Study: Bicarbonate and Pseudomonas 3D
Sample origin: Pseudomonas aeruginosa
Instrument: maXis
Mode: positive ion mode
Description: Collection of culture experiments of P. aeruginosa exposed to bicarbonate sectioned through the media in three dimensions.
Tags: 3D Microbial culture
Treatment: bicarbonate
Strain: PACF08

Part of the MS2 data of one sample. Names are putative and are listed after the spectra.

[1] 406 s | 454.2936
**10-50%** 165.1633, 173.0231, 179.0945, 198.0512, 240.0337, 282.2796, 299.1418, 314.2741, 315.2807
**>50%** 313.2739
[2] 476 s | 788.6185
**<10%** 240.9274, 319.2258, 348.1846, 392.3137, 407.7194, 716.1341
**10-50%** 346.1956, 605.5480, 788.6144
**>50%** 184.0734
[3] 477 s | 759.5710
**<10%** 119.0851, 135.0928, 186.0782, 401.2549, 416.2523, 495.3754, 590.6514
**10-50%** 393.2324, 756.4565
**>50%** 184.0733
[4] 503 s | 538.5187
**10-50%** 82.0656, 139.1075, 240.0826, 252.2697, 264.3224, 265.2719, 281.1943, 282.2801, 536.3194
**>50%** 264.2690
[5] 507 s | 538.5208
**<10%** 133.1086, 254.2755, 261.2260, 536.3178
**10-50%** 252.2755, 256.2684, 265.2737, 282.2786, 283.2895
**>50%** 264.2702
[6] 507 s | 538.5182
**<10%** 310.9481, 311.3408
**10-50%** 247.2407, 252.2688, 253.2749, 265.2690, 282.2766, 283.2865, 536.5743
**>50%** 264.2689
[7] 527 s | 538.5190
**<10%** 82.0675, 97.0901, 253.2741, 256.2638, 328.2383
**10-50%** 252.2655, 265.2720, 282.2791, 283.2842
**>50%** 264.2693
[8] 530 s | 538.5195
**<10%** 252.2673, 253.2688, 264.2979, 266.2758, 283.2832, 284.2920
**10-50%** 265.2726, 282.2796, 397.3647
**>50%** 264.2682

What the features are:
1 (454.2936): Fragments are those of a lysophosphatidylethanolamine. Mass fits LPE 16:0, C21H44NO7P, as [M+H]+.
Peaks: 313.2739 C19H37O3+ (C2H8NO4P lost); 282.2796 C18H36NO+ (C3H9O6P lost); 198.0512 C5H13NO5P+; 179.0945 C10H13NO2+•; 165.1633 C12H21+
2 (788.6185): Fragments are those of a phosphatidylcholine. Mass fits PC 36:1, C44H86NO8P, as [M+H]+.
Peaks: 788.6144 precursor; 605.5480 C39H73O4+ (C5H14NO4P lost); 392.3137 C24H42NO3+; 346.1956 C13H33NO7P+; 319.2258 C20H31O3+; 184.0734 C5H15NO4P+
3 (759.5710): No annotation.
4 (538.5187): Head-group and chain ions give ceramide: Cer 18:1;O2/16:0, C34H67NO3, [M+H]+.
Peaks: 282.2801 C18H36NO+; 264.2690 C18H34N+; 252.2697 C17H34N+; 82.0656 C5H8N+
5 (538.5208): Level 3: Cer 18:1;O2/16:0 | C34H67NO3 | [M+H]+.
Peaks: 282.2786 C18H36NO+; 264.2702 C18H34N+
6 (538.5182): ceramide; Cer 18:1;O2/16:0; C34H67NO3; [M+H]+. Double-bond positions are not determined.
Peaks: 282.2766 C18H36NO+; 264.2689 C18H34N+; 252.2688 C17H34N+; 247.2407 C18H31+
7 (538.5190): Lipid: Cer 18:1;O2/16:0 (C34H67NO3, [M+H]+).
Peaks: 282.2791 C18H36NO+; 264.2693 C18H34N+; 256.2638 C16H34NO+
8 (538.5195): Fragments are those of a ceramide. Mass fits Cer 18:1;O2/16:0, C34H67NO3, as [M+H]+.
Peaks: 397.3647 C25H49O3+ (C9H19N lost); 282.2796 C18H36NO+; 264.2682 C18H34N+; 252.2673 C17H34N+
